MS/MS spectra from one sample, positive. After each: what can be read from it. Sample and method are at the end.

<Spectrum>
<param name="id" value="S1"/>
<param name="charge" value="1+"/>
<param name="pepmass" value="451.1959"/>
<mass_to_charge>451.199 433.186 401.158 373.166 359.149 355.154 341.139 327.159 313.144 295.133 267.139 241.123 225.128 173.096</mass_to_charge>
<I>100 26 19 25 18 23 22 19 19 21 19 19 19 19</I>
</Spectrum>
Composition C23H31O9+; not identified further. Estimated probability 0.99. tR 7.1 min.
Peak formulas, by exact mass: m/z 451.199 C23H31O9+ (precursor) | m/z 433.186 C23H29O8+ (loss of H2O) | m/z 359.149 C20H23O6+ (loss of C3H8O3) | m/z 355.154 C21H23O5+ (loss of C2H8O4) | m/z 341.139 C20H21O5+ (loss of C3H10O4) | m/z 327.159 C20H23O4+ (loss of C3H8O5) | m/z 313.144 C19H21O4+ (loss of C4H10O5) | m/z 267.139 C18H19O2+ (loss of C5H12O7) | m/z 241.123 C16H17O2+ | m/z 225.128 C16H17O+ | m/z 173.096 C12H13O+

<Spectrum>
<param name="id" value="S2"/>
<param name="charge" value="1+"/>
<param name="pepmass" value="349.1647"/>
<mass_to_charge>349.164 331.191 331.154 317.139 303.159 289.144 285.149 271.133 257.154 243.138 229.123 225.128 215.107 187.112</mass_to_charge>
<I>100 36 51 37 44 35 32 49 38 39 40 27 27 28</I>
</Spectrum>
Composition C19H25O6+; not identified further. Estimated probability 1.00. tR 7.3 min.
Peak formulas, by exact mass: m/z 349.164 C19H25O6+ (precursor) | m/z 331.154 C19H23O5+ (loss of H2O) | m/z 303.159 C18H23O4+ (loss of CH2O2) | m/z 289.144 C17H21O4+ (loss of C2H4O2) | m/z 285.149 C18H21O3+ (loss of CH2O2 + H2O) | m/z 271.133 C17H19O3+ (loss of C2H6O3) | m/z 257.154 C17H21O2+ (loss of C2H4O4) | m/z 243.138 C16H19O2+ (loss of C3H6O4) | m/z 229.123 C15H17O2+ (loss of C4H8O4) | m/z 225.128 C16H17O+ (loss of C3H8O5) | m/z 215.107 C14H15O2+ (loss of C5H10O4) | m/z 187.112 C13H15O+ (loss of C6H10O5)

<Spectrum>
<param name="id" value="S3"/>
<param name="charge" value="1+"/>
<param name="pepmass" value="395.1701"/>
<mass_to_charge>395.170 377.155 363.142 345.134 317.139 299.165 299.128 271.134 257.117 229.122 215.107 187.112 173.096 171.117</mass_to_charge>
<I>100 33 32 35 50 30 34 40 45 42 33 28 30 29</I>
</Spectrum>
Likely formula C20H26O8 ([M+H]+, ion C20H27O8+). Estimated probability 0.95. tR 7.2 min.
Peak formulas, by exact mass: m/z 395.170 C20H27O8+ (precursor) | m/z 345.134 C19H21O6+ (loss of CH6O2) | m/z 317.139 C18H21O5+ (loss of C2H6O3) | m/z 299.165 C19H23O3+ (loss of CH4O5) | m/z 299.128 C18H19O4+ (loss of C2H8O4) | m/z 271.134 C17H19O3+ (loss of C3H8O5) | m/z 257.117 C16H17O3+ (loss of C4H10O5) | m/z 229.122 C15H17O2+ (loss of C5H10O6) | m/z 215.107 C14H15O2+ (loss of C6H12O6) | m/z 187.112 C13H15O+ | m/z 173.096 C12H13O+ | m/z 171.117 C13H15+

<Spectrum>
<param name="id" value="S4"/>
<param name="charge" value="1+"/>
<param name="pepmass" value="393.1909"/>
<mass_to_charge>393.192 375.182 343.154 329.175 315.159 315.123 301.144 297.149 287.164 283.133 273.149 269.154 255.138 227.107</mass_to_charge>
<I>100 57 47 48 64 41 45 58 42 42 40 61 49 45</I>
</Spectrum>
Likely formula C21H28O7 ([M+H]+, ion C21H29O7+). Estimated probability 0.91. tR 7.4 min.
Peak formulas, by exact mass: m/z 393.192 C21H29O7+ (precursor) | m/z 343.154 C20H23O5+ (loss of CH6O2) | m/z 329.175 C20H25O4+ (loss of CH2O2 + H2O) | m/z 315.159 C19H23O4+ (loss of C2H6O3) | m/z 315.123 C18H19O5+ (loss of C3H10O2) | m/z 301.144 C18H21O4+ (loss of C3H8O3) | m/z 297.149 C19H21O3+ (loss of C2H8O4) | m/z 287.164 C18H23O3+ (loss of C3H6O4) | m/z 283.133 C18H19O3+ (loss of C3H10O4) | m/z 273.149 C17H21O3+ (loss of C4H8O4) | m/z 269.154 C18H21O2+ (loss of C3H8O5) | m/z 255.138 C17H19O2+ (loss of C4H10O5) | m/z 227.107 C15H15O2+ (loss of C6H14O5)

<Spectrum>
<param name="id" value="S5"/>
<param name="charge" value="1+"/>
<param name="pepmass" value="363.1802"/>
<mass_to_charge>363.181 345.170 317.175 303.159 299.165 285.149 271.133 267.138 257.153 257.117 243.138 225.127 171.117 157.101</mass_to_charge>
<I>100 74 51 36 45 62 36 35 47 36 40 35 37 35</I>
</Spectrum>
Composition C20H27O6+; not identified further. Estimated probability 1.00. tR 7.3 min.
Peak formulas, by exact mass: m/z 363.181 C20H27O6+ (precursor) | m/z 345.170 C20H25O5+ (loss of H2O) | m/z 317.175 C19H25O4+ (loss of CH2O2) | m/z 303.159 C18H23O4+ (loss of C2H4O2) | m/z 299.165 C19H23O3+ (loss of CH2O2 + H2O) | m/z 285.149 C18H21O3+ (loss of C2H6O3) | m/z 271.133 C17H19O3+ (loss of C3H8O3) | m/z 267.138 C18H19O2+ (loss of C2H8O4) | m/z 257.153 C17H21O2+ (loss of C3H6O4) | m/z 257.117 C16H17O3+ (loss of C4H10O3) | m/z 243.138 C16H19O2+ (loss of C4H8O4) | m/z 225.127 C16H17O+ (loss of C4H10O5) | m/z 171.117 C13H15+ (loss of C7H12O6) | m/z 157.101 C12H13+

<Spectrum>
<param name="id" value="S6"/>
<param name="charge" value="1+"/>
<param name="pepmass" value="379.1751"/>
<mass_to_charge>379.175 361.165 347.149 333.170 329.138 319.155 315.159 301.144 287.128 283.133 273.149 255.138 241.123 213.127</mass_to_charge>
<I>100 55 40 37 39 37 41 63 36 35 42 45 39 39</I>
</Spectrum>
Composition C20H27O7+; not identified further. Estimated probability 1.00. tR 7.4 min.
Peak formulas, by exact mass: m/z 379.175 C20H27O7+ (precursor) | m/z 361.165 C20H25O6+ (loss of H2O) | m/z 347.149 C19H23O6+ (loss of CH4O) | m/z 333.170 C19H25O5+ (loss of CH2O2) | m/z 329.138 C19H21O5+ (loss of CH6O2) | m/z 319.155 C18H23O5+ (loss of C2H4O2) | m/z 315.159 C19H23O4+ (loss of CH2O2 + H2O) | m/z 301.144 C18H21O4+ (loss of C2H6O3) | m/z 287.128 C17H19O4+ (loss of C3H8O3) | m/z 283.133 C18H19O3+ (loss of C2H8O4) | m/z 273.149 C17H21O3+ (loss of C3H6O4) | m/z 255.138 C17H19O2+ (loss of C3H8O5) | m/z 241.123 C16H17O2+ (loss of C4H10O5) | m/z 213.127 C15H17O+ (loss of C5H10O6)

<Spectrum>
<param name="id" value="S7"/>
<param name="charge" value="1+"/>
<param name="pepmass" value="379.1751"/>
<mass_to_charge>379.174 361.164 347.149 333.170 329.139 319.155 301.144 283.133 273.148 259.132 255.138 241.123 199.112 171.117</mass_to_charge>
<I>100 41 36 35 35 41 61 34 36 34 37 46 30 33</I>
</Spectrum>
Likely formula C20H26O7 ([M+H]+, ion C20H27O7+). Estimated probability 0.91. tR 7.6 min.
Peak formulas, by exact mass: m/z 379.174 C20H27O7+ (precursor) | m/z 361.164 C20H25O6+ (loss of H2O) | m/z 347.149 C19H23O6+ (loss of CH4O) | m/z 333.170 C19H25O5+ (loss of CH2O2) | m/z 329.139 C19H21O5+ (loss of CH6O2) | m/z 319.155 C18H23O5+ (loss of C2H4O2) | m/z 301.144 C18H21O4+ (loss of C2H6O3) | m/z 283.133 C18H19O3+ (loss of C2H8O4) | m/z 273.148 C17H21O3+ (loss of C3H6O4) | m/z 259.132 C16H19O3+ (loss of C4H8O4) | m/z 255.138 C17H19O2+ (loss of C3H8O5) | m/z 241.123 C16H17O2+ (loss of C4H10O5) | m/z 199.112 C14H15O+ (loss of C6H12O6) | m/z 171.117 C13H15+

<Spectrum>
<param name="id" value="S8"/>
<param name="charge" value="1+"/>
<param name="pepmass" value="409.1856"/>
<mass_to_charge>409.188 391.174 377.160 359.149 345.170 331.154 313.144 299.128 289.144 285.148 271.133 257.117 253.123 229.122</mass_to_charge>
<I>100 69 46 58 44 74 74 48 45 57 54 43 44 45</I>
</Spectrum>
Likely formula C21H28O8 ([M+H]+, ion C21H29O8+). Estimated probability 0.96. tR 7.3 min.
Peak formulas, by exact mass: m/z 409.188 C21H29O8+ (precursor) | m/z 377.160 C20H25O7+ (loss of CH4O) | m/z 359.149 C20H23O6+ (loss of CH6O2) | m/z 345.170 C20H25O5+ (loss of CH2O2 + H2O) | m/z 331.154 C19H23O5+ (loss of C2H6O3) | m/z 313.144 C19H21O4+ (loss of C2H8O4) | m/z 299.128 C18H19O4+ (loss of C3H10O4) | m/z 289.144 C17H21O4+ (loss of C4H8O4) | m/z 285.148 C18H21O3+ (loss of C3H8O5) | m/z 271.133 C17H19O3+ (loss of C4H10O5) | m/z 257.117 C16H17O3+ (loss of C5H12O5) | m/z 229.122 C15H17O2+ (loss of C6H12O6)

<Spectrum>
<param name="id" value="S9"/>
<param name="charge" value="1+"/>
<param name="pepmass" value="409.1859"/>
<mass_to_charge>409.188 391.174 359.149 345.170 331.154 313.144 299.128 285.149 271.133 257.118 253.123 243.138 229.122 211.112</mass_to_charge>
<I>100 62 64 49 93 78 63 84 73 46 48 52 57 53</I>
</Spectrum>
Composition C21H29O8+; not identified further. Estimated probability 1.00. tR 7.2 min.
Peak formulas, by exact mass: m/z 409.188 C21H29O8+ (precursor) | m/z 391.174 C21H27O7+ (loss of H2O) | m/z 359.149 C20H23O6+ (loss of CH6O2) | m/z 345.170 C20H25O5+ (loss of CH2O2 + H2O) | m/z 331.154 C19H23O5+ (loss of C2H6O3) | m/z 313.144 C19H21O4+ (loss of C2H8O4) | m/z 299.128 C18H19O4+ (loss of C3H10O4) | m/z 285.149 C18H21O3+ (loss of C3H8O5) | m/z 271.133 C17H19O3+ (loss of C4H10O5) | m/z 257.118 C16H17O3+ (loss of C5H12O5) | m/z 243.138 C16H19O2+ (loss of C5H10O6) | m/z 229.122 C15H17O2+ (loss of C6H12O6) | m/z 211.112 C15H15O+ (loss of C6H14O7)

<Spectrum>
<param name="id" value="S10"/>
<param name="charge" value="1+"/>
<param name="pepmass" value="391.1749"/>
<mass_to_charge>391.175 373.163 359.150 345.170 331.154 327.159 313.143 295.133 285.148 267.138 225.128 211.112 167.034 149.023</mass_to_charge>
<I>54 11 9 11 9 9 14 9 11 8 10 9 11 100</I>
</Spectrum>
Composition C21H27O7+; not identified further. Estimated probability 1.00. tR 7.1 min.
Peak formulas, by exact mass: m/z 391.175 C21H27O7+ (precursor) | m/z 359.150 C20H23O6+ (loss of CH4O) | m/z 345.170 C20H25O5+ (loss of CH2O2) | m/z 331.154 C19H23O5+ (loss of C2H4O2) | m/z 327.159 C20H23O4+ (loss of CH2O2 + H2O) | m/z 313.143 C19H21O4+ (loss of C2H6O3) | m/z 295.133 C19H19O3+ (loss of C2H8O4) | m/z 285.148 C18H21O3+ (loss of C3H6O4) | m/z 267.138 C18H19O2+ (loss of C3H8O5) | m/z 225.128 C16H17O+ (loss of C5H10O6) | m/z 211.112 C15H15O+ (loss of C6H12O6) | m/z 167.034 C8H7O4+ | m/z 149.023 C8H5O3+

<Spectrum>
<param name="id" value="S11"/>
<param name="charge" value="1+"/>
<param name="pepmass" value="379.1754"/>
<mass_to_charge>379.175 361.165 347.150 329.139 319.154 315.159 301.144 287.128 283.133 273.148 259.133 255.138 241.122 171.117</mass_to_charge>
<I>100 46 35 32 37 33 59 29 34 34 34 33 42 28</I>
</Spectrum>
Likely formula C20H26O7 ([M+H]+, ion C20H27O7+). Estimated probability 0.90. tR 7.5 min.
Peak formulas, by exact mass: m/z 379.175 C20H27O7+ (precursor) | m/z 361.165 C20H25O6+ (loss of H2O) | m/z 347.150 C19H23O6+ (loss of CH4O) | m/z 329.139 C19H21O5+ (loss of CH6O2) | m/z 319.154 C18H23O5+ (loss of C2H4O2) | m/z 315.159 C19H23O4+ (loss of CH2O2 + H2O) | m/z 301.144 C18H21O4+ (loss of C2H6O3) | m/z 287.128 C17H19O4+ (loss of C3H8O3) | m/z 283.133 C18H19O3+ (loss of C2H8O4) | m/z 273.148 C17H21O3+ (loss of C3H6O4) | m/z 259.133 C16H19O3+ (loss of C4H8O4) | m/z 255.138 C17H19O2+ (loss of C3H8O5) | m/z 241.122 C16H17O2+ (loss of C4H10O5) | m/z 171.117 C13H15+

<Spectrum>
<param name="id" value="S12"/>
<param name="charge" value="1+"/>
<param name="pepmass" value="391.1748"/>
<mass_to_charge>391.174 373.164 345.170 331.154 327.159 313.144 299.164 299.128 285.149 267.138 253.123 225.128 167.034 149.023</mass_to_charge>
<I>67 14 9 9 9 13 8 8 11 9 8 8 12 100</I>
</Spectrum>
Composition C21H27O7+; not identified further. Estimated probability 1.00. tR 7.2 min.
Peak formulas, by exact mass: m/z 391.174 C21H27O7+ (precursor) | m/z 373.164 C21H25O6+ (loss of H2O) | m/z 345.170 C20H25O5+ (loss of CH2O2) | m/z 331.154 C19H23O5+ (loss of C2H4O2) | m/z 327.159 C20H23O4+ (loss of CH2O2 + H2O) | m/z 313.144 C19H21O4+ (loss of C2H6O3) | m/z 299.164 C19H23O3+ (loss of C2H4O4) | m/z 299.128 C18H19O4+ (loss of C3H8O3) | m/z 285.149 C18H21O3+ (loss of C3H6O4) | m/z 267.138 C18H19O2+ (loss of C3H8O5) | m/z 253.123 C17H17O2+ (loss of C4H10O5) | m/z 225.128 C16H17O+ (loss of C5H10O6) | m/z 167.034 C8H7O4+ | m/z 149.023 C8H5O3+

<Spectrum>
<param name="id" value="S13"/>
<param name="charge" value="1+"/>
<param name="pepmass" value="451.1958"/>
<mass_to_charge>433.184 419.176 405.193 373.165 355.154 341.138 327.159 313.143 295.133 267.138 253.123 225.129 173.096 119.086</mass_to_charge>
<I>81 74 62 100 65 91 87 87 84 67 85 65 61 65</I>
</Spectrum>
Composition C23H31O9+; not identified further. Estimated probability 0.99. tR 7.3 min.
Peak formulas, by exact mass: m/z 373.165 C21H25O6+ (loss of C2H6O3) | m/z 355.154 C21H23O5+ (loss of C2H8O4) | m/z 341.138 C20H21O5+ (loss of C3H10O4) | m/z 327.159 C20H23O4+ (loss of C3H8O5) | m/z 313.143 C19H21O4+ (loss of C4H10O5) | m/z 267.138 C18H19O2+ (loss of C5H12O7) | m/z 253.123 C17H17O2+ (loss of C6H14O7) | m/z 173.096 C12H13O+ | m/z 119.086 C9H11+

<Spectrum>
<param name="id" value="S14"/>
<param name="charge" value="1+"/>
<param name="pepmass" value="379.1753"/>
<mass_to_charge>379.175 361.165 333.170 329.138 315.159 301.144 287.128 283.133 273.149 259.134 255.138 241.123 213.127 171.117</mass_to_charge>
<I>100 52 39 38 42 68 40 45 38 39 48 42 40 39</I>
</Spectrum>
Composition C20H27O7+; not identified further. Estimated probability 1.00. tR 7.2 min.
Peak formulas, by exact mass: m/z 379.175 C20H27O7+ (precursor) | m/z 361.165 C20H25O6+ (loss of H2O) | m/z 333.170 C19H25O5+ (loss of CH2O2) | m/z 329.138 C19H21O5+ (loss of CH6O2) | m/z 315.159 C19H23O4+ (loss of CH2O2 + H2O) | m/z 301.144 C18H21O4+ (loss of C2H6O3) | m/z 287.128 C17H19O4+ (loss of C3H8O3) | m/z 283.133 C18H19O3+ (loss of C2H8O4) | m/z 273.149 C17H21O3+ (loss of C3H6O4) | m/z 259.134 C16H19O3+ (loss of C4H8O4) | m/z 255.138 C17H19O2+ (loss of C3H8O5) | m/z 241.123 C16H17O2+ (loss of C4H10O5) | m/z 213.127 C15H17O+ (loss of C5H10O6) | m/z 171.117 C13H15+

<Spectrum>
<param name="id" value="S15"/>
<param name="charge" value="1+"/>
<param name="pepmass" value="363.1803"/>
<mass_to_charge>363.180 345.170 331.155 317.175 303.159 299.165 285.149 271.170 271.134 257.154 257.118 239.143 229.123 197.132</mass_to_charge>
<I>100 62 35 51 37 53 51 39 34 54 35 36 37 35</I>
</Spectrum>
Likely formula C20H26O6 ([M+H]+, ion C20H27O6+). Estimated probability 0.91. tR 7.4 min.
Peak formulas, by exact mass: m/z 363.180 C20H27O6+ (precursor) | m/z 345.170 C20H25O5+ (loss of H2O) | m/z 317.175 C19H25O4+ (loss of CH2O2) | m/z 303.159 C18H23O4+ (loss of C2H4O2) | m/z 299.165 C19H23O3+ (loss of CH2O2 + H2O) | m/z 285.149 C18H21O3+ (loss of C2H6O3) | m/z 271.170 C18H23O2+ (loss of C2H4O4) | m/z 271.134 C17H19O3+ (loss of C3H8O3) | m/z 257.154 C17H21O2+ (loss of C3H6O4) | m/z 257.118 C16H17O3+ (loss of C4H10O3) | m/z 239.143 C17H19O+ (loss of C3H8O5) | m/z 229.123 C15H17O2+ (loss of C5H10O4) | m/z 197.132 C15H17+ (loss of C5H10O6)

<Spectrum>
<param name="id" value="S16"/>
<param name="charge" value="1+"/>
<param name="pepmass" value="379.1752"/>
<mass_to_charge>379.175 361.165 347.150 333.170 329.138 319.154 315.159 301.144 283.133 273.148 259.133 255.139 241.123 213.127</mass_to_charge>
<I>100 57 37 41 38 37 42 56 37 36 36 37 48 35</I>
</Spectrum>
Composition C20H27O7+; not identified further. Estimated probability 1.00. tR 7.1 min.
Peak formulas, by exact mass: m/z 379.175 C20H27O7+ (precursor) | m/z 361.165 C20H25O6+ (loss of H2O) | m/z 347.150 C19H23O6+ (loss of CH4O) | m/z 333.170 C19H25O5+ (loss of CH2O2) | m/z 329.138 C19H21O5+ (loss of CH6O2) | m/z 319.154 C18H23O5+ (loss of C2H4O2) | m/z 315.159 C19H23O4+ (loss of CH2O2 + H2O) | m/z 301.144 C18H21O4+ (loss of C2H6O3) | m/z 283.133 C18H19O3+ (loss of C2H8O4) | m/z 273.148 C17H21O3+ (loss of C3H6O4) | m/z 259.133 C16H19O3+ (loss of C4H8O4) | m/z 255.139 C17H19O2+ (loss of C3H8O5) | m/z 241.123 C16H17O2+ (loss of C4H10O5) | m/z 213.127 C15H17O+ (loss of C5H10O6)

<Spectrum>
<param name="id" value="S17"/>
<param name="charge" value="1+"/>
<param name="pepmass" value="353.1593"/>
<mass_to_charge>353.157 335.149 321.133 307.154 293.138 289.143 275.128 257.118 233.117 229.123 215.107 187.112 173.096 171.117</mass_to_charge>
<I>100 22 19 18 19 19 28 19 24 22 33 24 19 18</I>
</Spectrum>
Likely formula C18H24O7 ([M+H]+, ion C18H25O7+). Estimated probability 0.88. tR 7.2 min.
Peak formulas, by exact mass: m/z 353.157 C18H25O7+ (precursor) | m/z 335.149 C18H23O6+ (loss of H2O) | m/z 321.133 C17H21O6+ (loss of CH4O) | m/z 307.154 C17H23O5+ (loss of CH2O2) | m/z 293.138 C16H21O5+ (loss of C2H4O2) | m/z 289.143 C17H21O4+ (loss of CH2O2 + H2O) | m/z 275.128 C16H19O4+ (loss of C2H6O3) | m/z 257.118 C16H17O3+ (loss of C2H8O4) | m/z 233.117 C14H17O3+ (loss of C4H8O4) | m/z 229.123 C15H17O2+ (loss of C3H8O5) | m/z 215.107 C14H15O2+ (loss of C4H10O5) | m/z 187.112 C13H15O+ (loss of C5H10O6) | m/z 173.096 C12H13O+ (loss of C6H12O6) | m/z 171.117 C13H15+ (loss of C5H10O7)

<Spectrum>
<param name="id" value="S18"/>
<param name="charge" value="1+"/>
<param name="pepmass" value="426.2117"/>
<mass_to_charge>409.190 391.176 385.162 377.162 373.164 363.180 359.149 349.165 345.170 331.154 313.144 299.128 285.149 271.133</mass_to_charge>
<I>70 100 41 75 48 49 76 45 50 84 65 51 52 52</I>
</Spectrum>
Likely formula C21H28O8 ([M+NH4]+, ion C21H32NO8+). Estimated probability 0.96. tR 7.3 min.
Peak formulas, by exact mass: m/z 391.176 C21H27O7+ (loss of H2O + NH3) | m/z 373.164 C21H25O6+ (loss of 2 H2O + NH3) | m/z 363.180 C20H27O6+ (loss of CH5NO2) | m/z 359.149 C20H23O6+ (loss of CH9NO2) | m/z 349.165 C19H25O6+ (loss of C2H7NO2) | m/z 345.170 C20H25O5+ (loss of CH7NO3) | m/z 331.154 C19H23O5+ (loss of C2H9NO3) | m/z 313.144 C19H21O4+ (loss of C2H11NO4) | m/z 299.128 C18H19O4+ (loss of C3H13NO4) | m/z 285.149 C18H21O3+ (loss of C3H11NO5)

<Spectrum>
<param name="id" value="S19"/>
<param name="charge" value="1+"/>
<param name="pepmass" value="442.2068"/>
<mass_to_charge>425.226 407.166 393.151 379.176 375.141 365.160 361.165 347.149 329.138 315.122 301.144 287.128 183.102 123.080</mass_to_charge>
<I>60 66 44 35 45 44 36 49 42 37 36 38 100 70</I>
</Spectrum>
Likely formula C21H28O9 ([M+NH4]+, ion C21H32NO9+). Estimated probability 0.95. tR 7.2 min.
Peak formulas, by exact mass: m/z 379.176 C20H27O7+ (loss of CH5NO2) | m/z 365.160 C19H25O7+ (loss of C2H7NO2) | m/z 361.165 C20H25O6+ (loss of CH7NO3) | m/z 347.149 C19H23O6+ (loss of C2H9NO3) | m/z 329.138 C19H21O5+ (loss of C2H11NO4) | m/z 315.122 C18H19O5+ (loss of C3H13NO4) | m/z 301.144 C18H21O4+ (loss of C3H11NO5) | m/z 183.102 C10H15O3+ | m/z 123.080 C8H11O+

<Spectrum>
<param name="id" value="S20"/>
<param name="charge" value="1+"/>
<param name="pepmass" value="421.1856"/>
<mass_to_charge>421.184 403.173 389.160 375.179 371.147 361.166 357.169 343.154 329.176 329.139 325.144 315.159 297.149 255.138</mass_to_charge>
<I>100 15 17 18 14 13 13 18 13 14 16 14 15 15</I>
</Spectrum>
Likely formula C22H28O8 ([M+H]+, ion C22H29O8+). Estimated probability 0.90. tR 7.4 min.
Peak formulas, by exact mass: m/z 421.184 C22H29O8+ (precursor) | m/z 389.160 C21H25O7+ (loss of CH4O) | m/z 375.179 C21H27O6+ (loss of CH2O2) | m/z 361.166 C20H25O6+ (loss of C2H4O2) | m/z 357.169 C21H25O5+ (loss of CH2O2 + H2O) | m/z 343.154 C20H23O5+ (loss of C2H6O3) | m/z 329.176 C20H25O4+ (loss of C2H4O4) | m/z 329.139 C19H21O5+ (loss of C3H8O3) | m/z 325.144 C20H21O4+ (loss of C2H8O4) | m/z 315.159 C19H23O4+ (loss of C3H6O4) | m/z 297.149 C19H21O3+ (loss of C3H8O5) | m/z 255.138 C17H19O2+ (loss of C5H10O6)

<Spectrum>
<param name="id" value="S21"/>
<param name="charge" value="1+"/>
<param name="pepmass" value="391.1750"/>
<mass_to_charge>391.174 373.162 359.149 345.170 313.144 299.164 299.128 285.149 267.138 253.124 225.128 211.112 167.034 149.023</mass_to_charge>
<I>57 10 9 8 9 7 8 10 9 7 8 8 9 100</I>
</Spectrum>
Composition C21H27O7+; not identified further. Estimated probability 1.00. tR 7.5 min.
Peak formulas, by exact mass: m/z 391.174 C21H27O7+ (precursor) | m/z 359.149 C20H23O6+ (loss of CH4O) | m/z 345.170 C20H25O5+ (loss of CH2O2) | m/z 313.144 C19H21O4+ (loss of C2H6O3) | m/z 299.164 C19H23O3+ (loss of C2H4O4) | m/z 299.128 C18H19O4+ (loss of C3H8O3) | m/z 285.149 C18H21O3+ (loss of C3H6O4) | m/z 267.138 C18H19O2+ (loss of C3H8O5) | m/z 225.128 C16H17O+ (loss of C5H10O6) | m/z 211.112 C15H15O+ (loss of C6H12O6) | m/z 167.034 C8H7O4+ | m/z 149.023 C8H5O3+

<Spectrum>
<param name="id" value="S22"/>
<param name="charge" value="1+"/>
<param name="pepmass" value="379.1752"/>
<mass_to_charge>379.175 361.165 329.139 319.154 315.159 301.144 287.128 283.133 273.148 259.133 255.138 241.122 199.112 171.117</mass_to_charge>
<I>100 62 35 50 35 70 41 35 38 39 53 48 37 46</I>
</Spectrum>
Likely formula C20H26O7 ([M+H]+, ion C20H27O7+). Estimated probability 0.90. tR 7.3 min.
Peak formulas, by exact mass: m/z 379.175 C20H27O7+ (precursor) | m/z 361.165 C20H25O6+ (loss of H2O) | m/z 329.139 C19H21O5+ (loss of CH6O2) | m/z 319.154 C18H23O5+ (loss of C2H4O2) | m/z 315.159 C19H23O4+ (loss of CH2O2 + H2O) | m/z 301.144 C18H21O4+ (loss of C2H6O3) | m/z 287.128 C17H19O4+ (loss of C3H8O3) | m/z 283.133 C18H19O3+ (loss of C2H8O4) | m/z 273.148 C17H21O3+ (loss of C3H6O4) | m/z 259.133 C16H19O3+ (loss of C4H8O4) | m/z 255.138 C17H19O2+ (loss of C3H8O5) | m/z 241.122 C16H17O2+ (loss of C4H10O5) | m/z 199.112 C14H15O+ (loss of C6H12O6) | m/z 171.117 C13H15+

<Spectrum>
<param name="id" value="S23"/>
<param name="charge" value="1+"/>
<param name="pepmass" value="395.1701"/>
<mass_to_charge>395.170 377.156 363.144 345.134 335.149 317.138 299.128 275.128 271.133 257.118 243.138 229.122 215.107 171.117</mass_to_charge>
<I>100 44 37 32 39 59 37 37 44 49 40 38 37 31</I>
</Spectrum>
Likely formula C20H26O8 ([M+H]+, ion C20H27O8+). Estimated probability 0.96. tR 7.3 min.
Peak formulas, by exact mass: m/z 395.170 C20H27O8+ (precursor) | m/z 363.144 C19H23O7+ (loss of CH4O) | m/z 345.134 C19H21O6+ (loss of CH6O2) | m/z 335.149 C18H23O6+ (loss of C2H4O2) | m/z 317.138 C18H21O5+ (loss of C2H6O3) | m/z 299.128 C18H19O4+ (loss of C2H8O4) | m/z 275.128 C16H19O4+ (loss of C4H8O4) | m/z 271.133 C17H19O3+ (loss of C3H8O5) | m/z 257.118 C16H17O3+ (loss of C4H10O5) | m/z 243.138 C16H19O2+ (loss of C4H8O6) | m/z 229.122 C15H17O2+ (loss of C5H10O6) | m/z 215.107 C14H15O2+ (loss of C6H12O6) | m/z 171.117 C13H15+

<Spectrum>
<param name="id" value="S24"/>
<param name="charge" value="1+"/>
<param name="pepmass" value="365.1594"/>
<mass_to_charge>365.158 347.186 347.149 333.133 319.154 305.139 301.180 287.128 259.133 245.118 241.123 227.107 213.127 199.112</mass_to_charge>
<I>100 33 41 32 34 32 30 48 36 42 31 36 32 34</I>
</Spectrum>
Composition C19H25O7+; not identified further. Estimated probability 1.00. tR 7.2 min.
Peak formulas, by exact mass: m/z 365.158 C19H25O7+ (precursor) | m/z 347.149 C19H23O6+ (loss of H2O) | m/z 333.133 C18H21O6+ (loss of CH4O) | m/z 319.154 C18H23O5+ (loss of CH2O2) | m/z 305.139 C17H21O5+ (loss of C2H4O2) | m/z 287.128 C17H19O4+ (loss of C2H6O3) | m/z 259.133 C16H19O3+ (loss of C3H6O4) | m/z 245.118 C15H17O3+ (loss of C4H8O4) | m/z 241.123 C16H17O2+ (loss of C3H8O5) | m/z 227.107 C15H15O2+ (loss of C4H10O5) | m/z 213.127 C15H17O+ (loss of C4H8O6) | m/z 199.112 C14H15O+ (loss of C5H10O6)

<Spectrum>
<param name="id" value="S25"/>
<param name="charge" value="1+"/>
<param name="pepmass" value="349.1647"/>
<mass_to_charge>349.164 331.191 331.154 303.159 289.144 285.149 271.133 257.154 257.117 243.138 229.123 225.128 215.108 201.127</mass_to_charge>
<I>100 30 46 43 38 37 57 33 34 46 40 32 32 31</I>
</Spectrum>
Composition C19H25O6+; not identified further. Estimated probability 1.00. tR 7.5 min.
Peak formulas, by exact mass: m/z 349.164 C19H25O6+ (precursor) | m/z 331.154 C19H23O5+ (loss of H2O) | m/z 303.159 C18H23O4+ (loss of CH2O2) | m/z 289.144 C17H21O4+ (loss of C2H4O2) | m/z 285.149 C18H21O3+ (loss of CH2O2 + H2O) | m/z 271.133 C17H19O3+ (loss of C2H6O3) | m/z 257.154 C17H21O2+ (loss of C2H4O4) | m/z 257.117 C16H17O3+ (loss of C3H8O3) | m/z 243.138 C16H19O2+ (loss of C3H6O4) | m/z 229.123 C15H17O2+ (loss of C4H8O4) | m/z 225.128 C16H17O+ (loss of C3H8O5) | m/z 215.108 C14H15O2+ (loss of C5H10O4) | m/z 201.127 C14H17O+ (loss of C5H8O5)

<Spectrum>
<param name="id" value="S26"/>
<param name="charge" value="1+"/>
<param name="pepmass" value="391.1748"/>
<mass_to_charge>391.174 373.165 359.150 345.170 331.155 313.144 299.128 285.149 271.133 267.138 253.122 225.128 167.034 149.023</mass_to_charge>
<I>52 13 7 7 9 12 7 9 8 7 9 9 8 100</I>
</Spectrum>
Composition C21H27O7+; not identified further. Estimated probability 1.00. tR 7.4 min.
Peak formulas, by exact mass: m/z 391.174 C21H27O7+ (precursor) | m/z 373.165 C21H25O6+ (loss of H2O) | m/z 359.150 C20H23O6+ (loss of CH4O) | m/z 345.170 C20H25O5+ (loss of CH2O2) | m/z 331.155 C19H23O5+ (loss of C2H4O2) | m/z 313.144 C19H21O4+ (loss of C2H6O3) | m/z 299.128 C18H19O4+ (loss of C3H8O3) | m/z 285.149 C18H21O3+ (loss of C3H6O4) | m/z 271.133 C17H19O3+ (loss of C4H8O4) | m/z 267.138 C18H19O2+ (loss of C3H8O5) | m/z 253.122 C17H17O2+ (loss of C4H10O5) | m/z 225.128 C16H17O+ (loss of C5H10O6) | m/z 167.034 C8H7O4+ | m/z 149.023 C8H5O3+

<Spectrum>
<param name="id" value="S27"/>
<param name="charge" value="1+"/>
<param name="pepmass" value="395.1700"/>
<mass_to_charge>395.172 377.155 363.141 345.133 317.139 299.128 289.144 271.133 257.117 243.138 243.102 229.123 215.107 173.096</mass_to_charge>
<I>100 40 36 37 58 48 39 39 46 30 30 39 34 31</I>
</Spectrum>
Likely formula C20H26O8 ([M+H]+, ion C20H27O8+). Estimated probability 0.93. tR 7.1 min.
Peak formulas, by exact mass: m/z 395.172 C20H27O8+ (precursor) | m/z 345.133 C19H21O6+ (loss of CH6O2) | m/z 317.139 C18H21O5+ (loss of C2H6O3) | m/z 299.128 C18H19O4+ (loss of C2H8O4) | m/z 289.144 C17H21O4+ (loss of C3H6O4) | m/z 271.133 C17H19O3+ (loss of C3H8O5) | m/z 257.117 C16H17O3+ (loss of C4H10O5) | m/z 243.138 C16H19O2+ (loss of C4H8O6) | m/z 243.102 C15H15O3+ (loss of C5H12O5) | m/z 229.123 C15H17O2+ (loss of C5H10O6) | m/z 215.107 C14H15O2+ (loss of C6H12O6) | m/z 173.096 C12H13O+

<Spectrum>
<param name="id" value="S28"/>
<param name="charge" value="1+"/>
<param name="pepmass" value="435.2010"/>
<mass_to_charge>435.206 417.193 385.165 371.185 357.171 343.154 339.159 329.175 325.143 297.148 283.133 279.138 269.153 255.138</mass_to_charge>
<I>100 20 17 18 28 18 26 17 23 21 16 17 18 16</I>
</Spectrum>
Likely formula C23H30O8 ([M+H]+, ion C23H31O8+). Likely class: Prenol lipids. Estimated probability 0.94. tR 7.4 min.
Peak formulas, by exact mass: m/z 435.206 C23H31O8+ (precursor) | m/z 385.165 C22H25O6+ (loss of CH6O2) | m/z 371.185 C22H27O5+ (loss of CH2O2 + H2O) | m/z 357.171 C21H25O5+ (loss of C2H6O3) | m/z 343.154 C20H23O5+ (loss of C3H8O3) | m/z 339.159 C21H23O4+ (loss of C2H8O4) | m/z 329.175 C20H25O4+ (loss of C3H6O4) | m/z 325.143 C20H21O4+ (loss of C3H10O4) | m/z 297.148 C19H21O3+ (loss of C4H10O5) | m/z 283.133 C18H19O3+ (loss of C5H12O5) | m/z 269.153 C18H21O2+ (loss of C5H10O6) | m/z 255.138 C17H19O2+ (loss of C6H12O6)

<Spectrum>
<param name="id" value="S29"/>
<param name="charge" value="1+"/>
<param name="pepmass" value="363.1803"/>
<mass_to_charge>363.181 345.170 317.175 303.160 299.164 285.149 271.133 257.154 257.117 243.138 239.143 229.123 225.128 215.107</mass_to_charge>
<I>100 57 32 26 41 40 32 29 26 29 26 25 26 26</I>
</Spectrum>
Composition C20H27O6+; not identified further. Estimated probability 1.00. tR 7.1 min.
Peak formulas, by exact mass: m/z 363.181 C20H27O6+ (precursor) | m/z 345.170 C20H25O5+ (loss of H2O) | m/z 317.175 C19H25O4+ (loss of CH2O2) | m/z 303.160 C18H23O4+ (loss of C2H4O2) | m/z 299.164 C19H23O3+ (loss of CH2O2 + H2O) | m/z 285.149 C18H21O3+ (loss of C2H6O3) | m/z 271.133 C17H19O3+ (loss of C3H8O3) | m/z 257.154 C17H21O2+ (loss of C3H6O4) | m/z 257.117 C16H17O3+ (loss of C4H10O3) | m/z 243.138 C16H19O2+ (loss of C4H8O4) | m/z 239.143 C17H19O+ (loss of C3H8O5) | m/z 229.123 C15H17O2+ (loss of C5H10O4) | m/z 225.128 C16H17O+ (loss of C4H10O5) | m/z 215.107 C14H15O2+ (loss of C6H12O4)

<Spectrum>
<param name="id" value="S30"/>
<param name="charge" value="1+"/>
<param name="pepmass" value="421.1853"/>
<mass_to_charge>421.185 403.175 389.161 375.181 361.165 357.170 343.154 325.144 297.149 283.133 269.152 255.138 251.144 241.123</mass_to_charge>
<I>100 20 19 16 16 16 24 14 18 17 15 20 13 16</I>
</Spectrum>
Likely formula C22H28O8 ([M+H]+, ion C22H29O8+). Estimated probability 0.92. tR 7.1 min.
Peak formulas, by exact mass: m/z 421.185 C22H29O8+ (precursor) | m/z 403.175 C22H27O7+ (loss of H2O) | m/z 375.181 C21H27O6+ (loss of CH2O2) | m/z 361.165 C20H25O6+ (loss of C2H4O2) | m/z 357.170 C21H25O5+ (loss of CH2O2 + H2O) | m/z 343.154 C20H23O5+ (loss of C2H6O3) | m/z 325.144 C20H21O4+ (loss of C2H8O4) | m/z 297.149 C19H21O3+ (loss of C3H8O5) | m/z 283.133 C18H19O3+ (loss of C4H10O5) | m/z 255.138 C17H19O2+ (loss of C5H10O6) | m/z 241.123 C16H17O2+ (loss of C6H12O6)

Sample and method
Source given for the study: environmental samples
Mass spectrometer: Q Exactive
Study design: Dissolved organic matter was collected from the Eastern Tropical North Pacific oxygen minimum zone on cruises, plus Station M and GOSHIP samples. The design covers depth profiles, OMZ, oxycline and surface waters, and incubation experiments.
Run details: method: C18 reverse phase, Q Exactive, positive ESI; setting: Station M; material: dissolved organic matter from seawater (PPL extract); extract: solid phase extraction (PPL), methanol
Dataset: Lab ETNP 2017 and 2018
Accession: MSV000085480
